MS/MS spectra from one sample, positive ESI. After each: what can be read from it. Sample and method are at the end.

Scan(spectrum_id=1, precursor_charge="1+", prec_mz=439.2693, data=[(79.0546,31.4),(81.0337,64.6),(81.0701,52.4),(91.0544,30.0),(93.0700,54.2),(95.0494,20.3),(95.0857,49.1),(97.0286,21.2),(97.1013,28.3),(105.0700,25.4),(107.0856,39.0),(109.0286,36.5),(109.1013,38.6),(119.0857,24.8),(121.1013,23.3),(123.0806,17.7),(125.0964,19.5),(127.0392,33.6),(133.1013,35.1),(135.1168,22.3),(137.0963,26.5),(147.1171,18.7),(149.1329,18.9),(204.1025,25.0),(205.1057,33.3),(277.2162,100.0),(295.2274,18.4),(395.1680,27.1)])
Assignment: The ion is C24H39O7+. It comes off at 578 s.
Peak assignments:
295.2274 C18H31O3+ loss of C6H8O4
277.2162 C18H29O2+ loss of C6H10O5
149.1329 C11H17+
147.1171 C11H15+
137.0963 C9H13O+
135.1168 C10H15+
133.1013 C10H13+
127.0392 C6H7O3+
125.0964 C8H13O+
123.0806 C8H11O+
121.1013 C9H13+
119.0857 C9H11+
109.1013 C8H13+
109.0286 C6H5O2+
107.0856 C8H11+
105.0700 C8H9+
97.1013 C7H13+
97.0286 C5H5O2+
95.0857 C7H11+
95.0494 C6H7O+
93.0700 C7H9+
91.0544 C7H7+
81.0701 C6H9+
81.0337 C5H5O+
79.0546 C6H7+

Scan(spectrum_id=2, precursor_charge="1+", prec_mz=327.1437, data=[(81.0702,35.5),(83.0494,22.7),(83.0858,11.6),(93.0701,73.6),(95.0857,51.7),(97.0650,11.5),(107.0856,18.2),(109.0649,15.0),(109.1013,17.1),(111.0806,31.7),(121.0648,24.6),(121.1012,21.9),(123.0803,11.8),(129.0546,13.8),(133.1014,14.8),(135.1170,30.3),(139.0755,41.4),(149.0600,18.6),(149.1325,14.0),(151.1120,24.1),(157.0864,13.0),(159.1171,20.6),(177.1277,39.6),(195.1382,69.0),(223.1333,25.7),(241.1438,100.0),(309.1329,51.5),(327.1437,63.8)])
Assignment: Tentative composition C16H23O7+. It comes off at 581 s.
Peak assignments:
327.1437 precursor
309.1329 C16H21O6+ loss of H2O
241.1438 C13H21O4+ loss of C3H2O3
223.1333 C13H19O3+ loss of C3H4O4
195.1382 C12H19O2+ loss of C4H4O5
177.1277 C12H17O+ loss of C4H6O6
159.1171 C12H15+ loss of C4H8O7
157.0864 C8H13O3+ loss of C8H10O4
151.1120 C10H15O+ loss of C6H8O6
149.1325 C11H17+ loss of C5H6O7
149.0600 C9H9O2+ loss of C7H14O5
139.0755 C8H11O2+ loss of C8H12O5
135.1170 C10H15+ loss of C6H8O7
133.1014 C10H13+ loss of C6H10O7
129.0546 C6H9O3+ loss of C10H14O4
123.0803 C8H11O+
121.1012 C9H13+
121.0648 C8H9O+
111.0806 C7H11O+
109.1013 C8H13+
109.0649 C7H9O+
107.0856 C8H11+
97.0650 C6H9O+
95.0857 C7H11+
93.0701 C7H9+
83.0858 C6H11+
83.0494 C5H7O+
81.0702 C6H9+

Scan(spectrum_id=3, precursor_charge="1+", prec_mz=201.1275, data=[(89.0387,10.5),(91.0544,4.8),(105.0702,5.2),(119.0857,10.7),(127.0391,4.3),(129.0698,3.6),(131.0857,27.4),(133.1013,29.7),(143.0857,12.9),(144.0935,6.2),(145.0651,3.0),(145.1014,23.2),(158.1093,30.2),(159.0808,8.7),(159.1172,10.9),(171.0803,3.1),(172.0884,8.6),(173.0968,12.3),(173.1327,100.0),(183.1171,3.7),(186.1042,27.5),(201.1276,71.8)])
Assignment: The ion is C14H17O+. It comes off at 569 s.
Peak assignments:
201.1276 precursor
186.1042 C13H14O+•
173.1327 C13H17+ loss of CO
173.0968 C12H13O+ loss of C2H4
159.1172 C12H15+ loss of C2H2O
159.0808 C11H11O+ loss of C3H6
158.1093 C12H14+•
145.1014 C11H13+ loss of C3H4O
143.0857 C11H11+ loss of C3H6O
133.1013 C10H13+ loss of C4H4O
131.0857 C10H11+ loss of C4H6O
119.0857 C9H11+ loss of C5H6O
105.0702 C8H9+ loss of C6H8O
91.0544 C7H7+ loss of C7H10O
89.0387 C7H5+ loss of C7H12O

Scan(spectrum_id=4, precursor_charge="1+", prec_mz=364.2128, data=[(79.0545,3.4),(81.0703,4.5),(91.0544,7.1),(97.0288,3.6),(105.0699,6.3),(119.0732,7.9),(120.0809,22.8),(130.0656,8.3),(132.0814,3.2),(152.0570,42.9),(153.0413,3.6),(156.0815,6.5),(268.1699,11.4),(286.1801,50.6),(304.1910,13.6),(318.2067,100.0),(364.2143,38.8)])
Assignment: Likely formula C20H29NO5 ([M+H]+, ion C20H30NO5+). It comes off at 561 s.
Peak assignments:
364.2143 precursor
318.2067 C19H28NO3+ loss of CH2O2
304.1910 C18H26NO3+ loss of C2H4O2
286.1801 C18H24NO2+ loss of C2H6O3
268.1699 C18H22NO+ loss of C2H8O4
156.0815 C11H10N+
130.0656 C9H8N+
120.0809 C8H10N+
105.0699 C8H9+
91.0544 C7H7+
81.0703 C6H9+

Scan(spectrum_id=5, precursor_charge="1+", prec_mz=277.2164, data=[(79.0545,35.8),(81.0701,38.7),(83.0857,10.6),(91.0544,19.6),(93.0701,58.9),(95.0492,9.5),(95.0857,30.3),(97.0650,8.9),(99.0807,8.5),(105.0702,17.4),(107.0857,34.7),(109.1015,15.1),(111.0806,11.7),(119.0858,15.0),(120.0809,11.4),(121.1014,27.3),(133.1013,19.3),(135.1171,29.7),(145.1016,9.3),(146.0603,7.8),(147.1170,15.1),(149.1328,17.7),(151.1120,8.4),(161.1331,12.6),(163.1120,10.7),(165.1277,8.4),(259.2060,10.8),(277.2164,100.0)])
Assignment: FA 18:4, C18H28O2, [M+H]+ (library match). It comes off at 557 s.
Peak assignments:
277.2164 precursor
259.2060 C18H27O+ loss of H2O
165.1277 C11H17O+ loss of C7H12O
163.1120 C11H15O+ loss of C7H14O
161.1331 C12H17+ loss of C6H12O2
151.1120 C10H15O+ loss of C8H14O
149.1328 C11H17+ loss of C7H12O2
147.1170 C11H15+ loss of C7H14O2
145.1016 C11H13+ loss of C7H16O2
135.1171 C10H15+ loss of C8H14O2
133.1013 C10H13+ loss of C8H16O2
121.1014 C9H13+ loss of C9H16O2
119.0858 C9H11+ loss of C9H18O2
111.0806 C7H11O+ loss of C11H18O
109.1015 C8H13+ loss of C10H16O2
107.0857 C8H11+ loss of C10H18O2
105.0702 C8H9+ loss of C10H20O2
99.0807 C6H11O+ loss of C12H18O
97.0650 C6H9O+ loss of C12H20O
95.0857 C7H11+ loss of C11H18O2
95.0492 C6H7O+ loss of C12H22O
93.0701 C7H9+ loss of C11H20O2
91.0544 C7H7+ loss of C11H22O2
83.0857 C6H11+ loss of C12H18O2
81.0701 C6H9+ loss of C12H20O2
79.0545 C6H7+ loss of C12H22O2

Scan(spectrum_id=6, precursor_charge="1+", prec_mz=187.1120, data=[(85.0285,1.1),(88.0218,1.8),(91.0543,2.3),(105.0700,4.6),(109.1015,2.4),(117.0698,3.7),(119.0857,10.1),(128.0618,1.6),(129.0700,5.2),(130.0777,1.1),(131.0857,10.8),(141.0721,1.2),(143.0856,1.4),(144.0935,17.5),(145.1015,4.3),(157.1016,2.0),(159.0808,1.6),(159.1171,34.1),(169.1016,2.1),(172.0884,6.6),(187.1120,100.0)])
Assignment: The ion is C13H15O+. It comes off at 570 s.
Peak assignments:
187.1120 precursor
172.0884 C12H12O+•
169.1016 C13H13+ loss of H2O
159.1171 C12H15+ loss of CO
159.0808 C11H11O+ loss of C2H4
157.1016 C12H13+ loss of CH2O
145.1015 C11H13+ loss of C2H2O
144.0935 C11H12+•
143.0856 C11H11+ loss of C2H4O
131.0857 C10H11+ loss of C3H4O
129.0700 C10H9+ loss of C3H6O
119.0857 C9H11+ loss of C4H4O
117.0698 C9H9+ loss of C4H6O
105.0700 C8H9+ loss of C5H6O
91.0543 C7H7+ loss of C6H8O

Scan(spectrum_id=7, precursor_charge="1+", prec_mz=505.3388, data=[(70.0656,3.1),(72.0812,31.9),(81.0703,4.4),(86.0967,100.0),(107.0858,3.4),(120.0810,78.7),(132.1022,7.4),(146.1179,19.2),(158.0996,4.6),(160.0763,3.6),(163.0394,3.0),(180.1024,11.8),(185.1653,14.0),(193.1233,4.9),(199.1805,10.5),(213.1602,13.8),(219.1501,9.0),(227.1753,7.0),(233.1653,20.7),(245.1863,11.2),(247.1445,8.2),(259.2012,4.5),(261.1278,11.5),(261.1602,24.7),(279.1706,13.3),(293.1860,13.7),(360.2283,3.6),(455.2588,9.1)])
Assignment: Likely formula C27H44N4O5 ([M+H]+, ion C27H45N4O5+). Likely class: Polypeptides. It comes off at 536 s.
Peak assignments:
293.1860 C16H25N2O3+
279.1706 C15H23N2O3+
261.1602 C15H21N2O2+
261.1278 C19H17O+
259.2012 C13H27N2O3+
247.1445 C14H19N2O2+
245.1863 C12H25N2O3+
233.1653 C14H21N2O+
227.1753 C12H23N2O2+
219.1501 C13H19N2O+
213.1602 C11H21N2O2+
199.1805 C11H23N2O+
193.1233 C12H17O2+
185.1653 C10H21N2O+
180.1024 C10H14NO2+
146.1179 C7H16NO2+
132.1022 C6H14NO2+
120.0810 C8H10N+
86.0967 C5H12N+
81.0703 C6H9+
72.0812 C4H10N+

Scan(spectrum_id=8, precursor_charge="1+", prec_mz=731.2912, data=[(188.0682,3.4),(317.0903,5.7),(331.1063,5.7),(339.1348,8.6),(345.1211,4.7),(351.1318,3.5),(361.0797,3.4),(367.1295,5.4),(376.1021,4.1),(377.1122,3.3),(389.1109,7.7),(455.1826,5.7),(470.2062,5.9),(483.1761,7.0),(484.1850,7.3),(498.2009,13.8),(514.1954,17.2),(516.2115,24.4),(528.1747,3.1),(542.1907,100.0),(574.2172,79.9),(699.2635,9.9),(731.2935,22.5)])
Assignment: Best formula C31H47N4O14P as [M+H]+; not identified further. It comes off at 536 s.
Peak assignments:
731.2935 precursor
699.2635 C30H44N4O13P+ loss of CH4O
574.2172 C24H37N3O11P+ loss of C7H11NO3
542.1907 C23H33N3O10P+ loss of C8H15NO4
514.1954 C22H33N3O9P+
498.2009 C22H33N3O8P+
484.1850 C21H31N3O8P+
483.1761 C18H32N2O11P+
331.1063 C13H20N2O6P+
317.0903 C12H18N2O6P+

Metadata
Organism listed for the study: Solanum lycopersicum
MS platform: Q Exactive
Preparation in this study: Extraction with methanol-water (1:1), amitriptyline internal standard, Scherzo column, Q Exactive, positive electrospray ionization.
Sample metadata: method: Scherzo column, positive ESI, Q Exactive; extract: methanol-water (1:1)
Dataset: Tomato Endophyte Positive Mode
Keywords: Tomato, Endophyte
Accession: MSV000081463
